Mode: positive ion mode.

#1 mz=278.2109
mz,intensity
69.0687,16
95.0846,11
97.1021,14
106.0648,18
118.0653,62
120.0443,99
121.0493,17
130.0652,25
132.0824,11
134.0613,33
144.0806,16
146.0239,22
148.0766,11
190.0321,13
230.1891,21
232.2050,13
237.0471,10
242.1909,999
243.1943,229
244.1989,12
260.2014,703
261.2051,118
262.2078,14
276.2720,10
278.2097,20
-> Composition C17H28NO2+; not identified further. Confidence 0.97. RT 1752 s.
Peak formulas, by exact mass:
m/z 278.2097 C17H28NO2+ (precursor)
m/z 260.2014 C17H26NO+
m/z 242.1909 C17H24N+
m/z 120.0443 C7H6NO+
m/z 118.0653 C8H8N+

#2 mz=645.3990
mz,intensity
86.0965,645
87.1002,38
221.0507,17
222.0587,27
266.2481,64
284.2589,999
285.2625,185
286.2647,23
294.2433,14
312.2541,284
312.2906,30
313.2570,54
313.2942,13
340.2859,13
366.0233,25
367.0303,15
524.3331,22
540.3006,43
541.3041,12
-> Not annotated. RT 1749 s.

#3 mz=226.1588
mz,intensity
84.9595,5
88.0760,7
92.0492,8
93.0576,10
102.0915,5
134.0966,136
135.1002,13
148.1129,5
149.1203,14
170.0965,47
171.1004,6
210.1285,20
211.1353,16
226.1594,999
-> Composition C16H20N+; not identified further. Likely class: Benzene and substituted derivatives. Confidence 1.00. RT 1586 s.
Peak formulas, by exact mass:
m/z 226.1594 C16H20N+ (precursor)
m/z 211.1353 C15H17N+•
m/z 210.1285 C15H16N+
m/z 170.0965 C12H12N+
m/z 149.1203 C10H15N+•
m/z 134.0966 C9H12N+
m/z 92.0492 C6H6N+

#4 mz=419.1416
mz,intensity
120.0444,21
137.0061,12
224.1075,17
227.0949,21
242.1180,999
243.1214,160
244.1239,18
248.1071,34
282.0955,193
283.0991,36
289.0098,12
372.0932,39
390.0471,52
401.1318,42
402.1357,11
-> C24H23N2O3S+; most likely C24H22N2O3S as [M+H]+. No structure assigned. Confidence 0.93. RT 1602 s.
Peak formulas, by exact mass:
m/z 401.1318 C24H21N2O2S+
m/z 282.0955 C17H16NOS+
m/z 242.1180 C15H16NO2+

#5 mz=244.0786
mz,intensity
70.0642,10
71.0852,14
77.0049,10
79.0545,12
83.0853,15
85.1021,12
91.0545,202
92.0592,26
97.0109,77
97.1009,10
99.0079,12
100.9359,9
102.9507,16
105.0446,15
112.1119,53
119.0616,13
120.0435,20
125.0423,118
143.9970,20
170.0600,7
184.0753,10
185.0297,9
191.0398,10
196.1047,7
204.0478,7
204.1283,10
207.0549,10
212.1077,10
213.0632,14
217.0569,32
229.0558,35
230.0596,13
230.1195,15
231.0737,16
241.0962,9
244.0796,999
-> Composition C14H14NOS+; not identified further. Confidence 1.00. RT 1542 s.
Peak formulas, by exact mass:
m/z 244.0796 C14H14NOS+ (precursor)
m/z 229.0558 C13H11NOS+•
m/z 217.0569 C12H11NOS+•
m/z 212.1077 C14H14NO+
m/z 184.0753 C12H10NO+
m/z 125.0423 C7H9S+
m/z 97.0109 C5H5S+
m/z 91.0545 C7H7+
m/z 79.0545 C6H7+
m/z 77.0049 C2H5OS+

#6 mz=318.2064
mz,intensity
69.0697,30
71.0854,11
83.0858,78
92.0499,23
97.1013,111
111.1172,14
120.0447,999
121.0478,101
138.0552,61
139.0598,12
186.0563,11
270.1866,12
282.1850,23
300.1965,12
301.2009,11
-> Composition C19H28NO3+; not identified further. Confidence 1.00. RT 1613 s.
Peak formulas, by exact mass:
m/z 138.0552 C7H8NO2+
m/z 120.0447 C7H6NO+
m/z 97.1013 C7H13+
m/z 83.0858 C6H11+

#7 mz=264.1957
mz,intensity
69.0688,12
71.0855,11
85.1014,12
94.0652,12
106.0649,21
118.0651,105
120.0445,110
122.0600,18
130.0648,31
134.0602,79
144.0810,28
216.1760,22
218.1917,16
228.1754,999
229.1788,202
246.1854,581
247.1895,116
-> Composition C16H26NO2+; not identified further. Likely class: Benzene and substituted derivatives. Confidence 1.00. RT 1676 s.
Peak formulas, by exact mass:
m/z 246.1854 C16H24NO+
m/z 228.1754 C16H22N+
m/z 134.0602 C8H8NO+
m/z 120.0445 C7H6NO+
m/z 118.0651 C8H8N+

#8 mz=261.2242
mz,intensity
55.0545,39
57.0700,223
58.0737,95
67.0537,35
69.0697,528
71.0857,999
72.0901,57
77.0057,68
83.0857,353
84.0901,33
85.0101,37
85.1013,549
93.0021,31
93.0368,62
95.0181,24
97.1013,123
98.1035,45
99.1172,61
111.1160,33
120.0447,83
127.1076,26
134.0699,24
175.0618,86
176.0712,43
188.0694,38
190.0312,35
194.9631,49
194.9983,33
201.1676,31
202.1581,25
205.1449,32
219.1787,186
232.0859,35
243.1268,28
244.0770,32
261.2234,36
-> C15H33OS+; most likely C15H32OS as [M+H]+. No structure assigned. Confidence 0.93. RT 1659 s.
Peak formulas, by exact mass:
m/z 261.2234 C15H33OS+ (precursor)
m/z 219.1787 C12H27OS+
m/z 99.1172 C7H15+
m/z 97.1013 C7H13+
m/z 93.0368 C3H9OS+
m/z 85.1013 C6H13+
m/z 83.0857 C6H11+
m/z 77.0057 C2H5OS+
m/z 71.0857 C5H11+
m/z 69.0697 C5H9+
m/z 57.0700 C4H9+
Possible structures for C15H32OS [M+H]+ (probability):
1-propylsulfinyldodecane, CCCCCCCCCCCCS(=O)CCC: 0.21
something else: 0.79

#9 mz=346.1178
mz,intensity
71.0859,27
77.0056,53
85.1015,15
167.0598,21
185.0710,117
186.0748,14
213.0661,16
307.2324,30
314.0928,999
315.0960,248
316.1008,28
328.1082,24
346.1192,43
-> C20H16N3O3+; most likely C20H15N3O3 as [M+H]+. No structure assigned. Confidence 1.00. RT 1588 s.
Peak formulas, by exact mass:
m/z 346.1192 C20H16N3O3+ (precursor)
m/z 314.0928 C19H12N3O2+
m/z 185.0710 C11H9N2O+

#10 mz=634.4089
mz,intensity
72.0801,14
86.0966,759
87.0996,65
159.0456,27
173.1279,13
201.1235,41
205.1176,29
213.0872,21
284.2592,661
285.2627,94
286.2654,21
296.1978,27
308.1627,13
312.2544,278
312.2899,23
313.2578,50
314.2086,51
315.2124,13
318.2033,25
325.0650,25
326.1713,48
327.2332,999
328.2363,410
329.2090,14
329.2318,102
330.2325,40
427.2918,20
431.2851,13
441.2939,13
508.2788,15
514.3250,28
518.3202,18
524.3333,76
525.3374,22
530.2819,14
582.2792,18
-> Unassigned. RT 1638 s.

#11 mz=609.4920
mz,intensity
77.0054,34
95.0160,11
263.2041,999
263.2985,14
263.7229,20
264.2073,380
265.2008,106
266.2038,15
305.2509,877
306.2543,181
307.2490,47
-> No confident match or formula. RT 1691 s.

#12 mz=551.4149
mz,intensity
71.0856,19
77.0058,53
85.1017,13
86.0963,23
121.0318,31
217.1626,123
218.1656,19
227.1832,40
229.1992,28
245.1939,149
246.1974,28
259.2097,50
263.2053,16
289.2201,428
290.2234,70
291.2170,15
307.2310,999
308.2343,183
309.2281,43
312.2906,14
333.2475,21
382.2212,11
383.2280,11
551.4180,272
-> C30H63O4S2+; most likely C30H62O4S2 as [M+H]+. No structure assigned. Confidence 0.91. RT 1715 s.
Peak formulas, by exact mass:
m/z 551.4180 C30H63O4S2+ (precursor)
m/z 307.2310 C16H35O3S+
m/z 289.2201 C16H33O2S+
m/z 259.2097 C15H31OS+
m/z 245.1939 C14H29OS+
m/z 227.1832 C14H27S+
m/z 217.1626 C12H25OS+
m/z 77.0058 C2H5OS+
Possible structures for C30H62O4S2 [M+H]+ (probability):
CCCCCCCCCCCCS(=O)CCOCCOCCS(=O)CCCCCCCCCCCC (in silico): 0.19
something else: 0.81

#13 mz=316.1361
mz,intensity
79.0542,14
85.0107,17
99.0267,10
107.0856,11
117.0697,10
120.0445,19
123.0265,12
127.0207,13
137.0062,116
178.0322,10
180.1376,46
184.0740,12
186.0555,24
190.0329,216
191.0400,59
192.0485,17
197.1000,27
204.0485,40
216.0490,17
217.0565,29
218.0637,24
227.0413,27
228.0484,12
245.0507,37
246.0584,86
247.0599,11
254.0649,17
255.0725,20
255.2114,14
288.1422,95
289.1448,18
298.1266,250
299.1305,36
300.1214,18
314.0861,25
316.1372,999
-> C18H22NO2S+; most likely C18H21NO2S as [M+H]+. No structure assigned. Confidence 0.95. RT 1729 s.
Peak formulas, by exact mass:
m/z 316.1372 C18H22NO2S+ (precursor)
m/z 298.1266 C18H20NOS+
m/z 288.1422 C17H22NOS+
m/z 246.0584 C13H12NO2S+
m/z 245.0507 C13H11NO2S+•
m/z 228.0484 C13H10NOS+
m/z 227.0413 C13H9NOS+•
m/z 218.0637 C12H12NOS+
m/z 217.0565 C12H11NOS+•
m/z 216.0490 C12H10NOS+
m/z 204.0485 C11H10NOS+
m/z 197.1000 C11H17OS+
m/z 192.0485 C10H10NOS+
m/z 191.0400 C10H9NOS+•
m/z 190.0329 C10H8NOS+
m/z 186.0555 C11H8NO2+
m/z 180.1376 C11H18NO+
m/z 137.0062 C7H5OS+
m/z 127.0207 C6H7OS+
m/z 123.0265 C7H7S+
m/z 120.0445 C7H6NO+
m/z 117.0697 C9H9+
m/z 107.0856 C8H11+
m/z 99.0267 C5H7S+
m/z 85.0107 C4H5S+
m/z 79.0542 C6H7+

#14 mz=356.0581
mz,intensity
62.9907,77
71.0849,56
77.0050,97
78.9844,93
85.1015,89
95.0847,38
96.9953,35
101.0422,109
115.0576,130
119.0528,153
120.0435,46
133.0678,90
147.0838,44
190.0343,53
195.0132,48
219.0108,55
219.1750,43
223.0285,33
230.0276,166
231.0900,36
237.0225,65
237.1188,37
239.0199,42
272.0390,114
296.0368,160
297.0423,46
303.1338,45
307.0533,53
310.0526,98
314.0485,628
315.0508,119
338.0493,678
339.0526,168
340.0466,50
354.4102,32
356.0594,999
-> C18H14NO5S+; most likely C18H13NO5S as [M+H]+. No structure assigned. Confidence 0.93. RT 1573 s.
Peak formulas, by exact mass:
m/z 356.0594 C18H14NO5S+ (precursor)
m/z 338.0493 C18H12NO4S+
m/z 314.0485 C16H12NO4S+
m/z 310.0526 C17H12NO3S+
m/z 272.0390 C14H10NO3S+
m/z 237.0225 C11H9O4S+
m/z 230.0276 C12H8NO2S+
m/z 219.0108 C11H7O3S+
m/z 96.9953 CH5O3S+
m/z 78.9844 CH3O2S+
m/z 77.0050 C2H5OS+
m/z 62.9907 CH3OS+

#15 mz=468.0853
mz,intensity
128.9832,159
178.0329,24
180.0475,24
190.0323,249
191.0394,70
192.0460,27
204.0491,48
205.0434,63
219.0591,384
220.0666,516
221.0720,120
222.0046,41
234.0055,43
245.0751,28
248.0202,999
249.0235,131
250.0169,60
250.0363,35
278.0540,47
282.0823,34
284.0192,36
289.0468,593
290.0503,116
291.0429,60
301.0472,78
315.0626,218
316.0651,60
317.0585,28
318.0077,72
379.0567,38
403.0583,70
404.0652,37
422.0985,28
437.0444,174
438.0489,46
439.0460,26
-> C23H22N3O2S3+; most likely C23H21N3O2S3 as [M+H]+. No structure assigned. Confidence 0.99. RT 1745 s.
Peak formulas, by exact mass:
m/z 437.0444 C22H17N2O2S3+
m/z 403.0583 C22H15N2O2S2+
m/z 318.0077 C15H12NOS3+
m/z 315.0626 C16H15N2OS2+
m/z 301.0472 C15H13N2OS2+
m/z 289.0468 C14H13N2OS2+
m/z 248.0202 C12H10NOS2+
m/z 234.0055 C11H8NOS2+
m/z 222.0046 C10H8NOS2+
m/z 220.0666 C11H12N2OS+•
m/z 219.0591 C11H11N2OS+
m/z 205.0434 C10H9N2OS+
m/z 204.0491 C11H10NOS+
m/z 190.0323 C10H8NOS+
m/z 128.9832 C5H5S2+

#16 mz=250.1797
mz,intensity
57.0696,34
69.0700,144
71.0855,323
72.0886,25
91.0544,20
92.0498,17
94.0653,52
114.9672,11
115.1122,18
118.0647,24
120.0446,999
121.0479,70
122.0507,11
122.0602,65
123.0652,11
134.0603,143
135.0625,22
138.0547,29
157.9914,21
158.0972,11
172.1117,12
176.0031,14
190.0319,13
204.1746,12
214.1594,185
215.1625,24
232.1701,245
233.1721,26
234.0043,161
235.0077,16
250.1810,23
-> C15H24NO2+; most likely C15H23NO2 as [M+H]+. No structure assigned. Likely class: Benzene and substituted derivatives. Confidence 1.00. RT 1554 s.
Peak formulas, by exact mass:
m/z 250.1810 C15H24NO2+ (precursor)
m/z 232.1701 C15H22NO+
m/z 214.1594 C15H20N+
m/z 134.0603 C8H8NO+
m/z 122.0602 C7H8NO+
m/z 120.0446 C7H6NO+
m/z 94.0653 C6H8N+
m/z 71.0855 C5H11+
m/z 69.0700 C5H9+

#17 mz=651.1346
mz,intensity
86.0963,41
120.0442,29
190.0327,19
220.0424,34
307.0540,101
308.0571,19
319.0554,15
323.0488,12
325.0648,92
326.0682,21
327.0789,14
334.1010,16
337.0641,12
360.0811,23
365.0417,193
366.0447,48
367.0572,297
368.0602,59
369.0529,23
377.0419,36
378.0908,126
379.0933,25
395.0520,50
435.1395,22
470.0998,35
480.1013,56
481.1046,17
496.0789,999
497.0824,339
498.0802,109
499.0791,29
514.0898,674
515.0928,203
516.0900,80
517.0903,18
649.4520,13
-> C34H27N4O6S2+; most likely C34H26N4O6S2 as [M+H]+. No structure assigned. Likely class: Benzene and substituted derivatives. Confidence 0.98. RT 1516 s.
Peak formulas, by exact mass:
m/z 516.0900 C31H18NO5S+
m/z 514.0898 C27H20N3O4S2+
m/z 496.0789 C27H18N3O3S2+
m/z 480.1013 C27H18N3O4S+
m/z 86.0963 C5H12N+

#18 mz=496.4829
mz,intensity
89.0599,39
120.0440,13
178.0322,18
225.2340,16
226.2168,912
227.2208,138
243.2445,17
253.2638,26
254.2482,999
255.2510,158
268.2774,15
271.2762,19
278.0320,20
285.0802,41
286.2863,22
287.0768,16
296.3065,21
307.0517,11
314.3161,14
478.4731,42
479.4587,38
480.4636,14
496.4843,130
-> C30H62N3O2+; most likely C30H61N3O2 as [M+H]+. No structure assigned. Likely class: Fatty Acyls. Confidence 0.99. RT 1576 s.
Peak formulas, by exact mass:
m/z 496.4843 C30H62N3O2+ (precursor)
m/z 478.4731 C30H60N3O+
m/z 254.2482 C16H32NO+
m/z 226.2168 C14H28NO+
Possible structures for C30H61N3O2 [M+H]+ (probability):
CCCCCCCCCCCCCC(=O)NCCNCCNC(=O)CCCCCCCCCCC (in silico): 0.22
something else: 0.78

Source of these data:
Organism or sample type: Pseudomonas protegens
Acquired on: maXis
Preparation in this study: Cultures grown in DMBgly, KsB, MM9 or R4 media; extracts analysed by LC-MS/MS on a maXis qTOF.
Sample metadata: strain: Pf5; medium: DMBgly
Dataset: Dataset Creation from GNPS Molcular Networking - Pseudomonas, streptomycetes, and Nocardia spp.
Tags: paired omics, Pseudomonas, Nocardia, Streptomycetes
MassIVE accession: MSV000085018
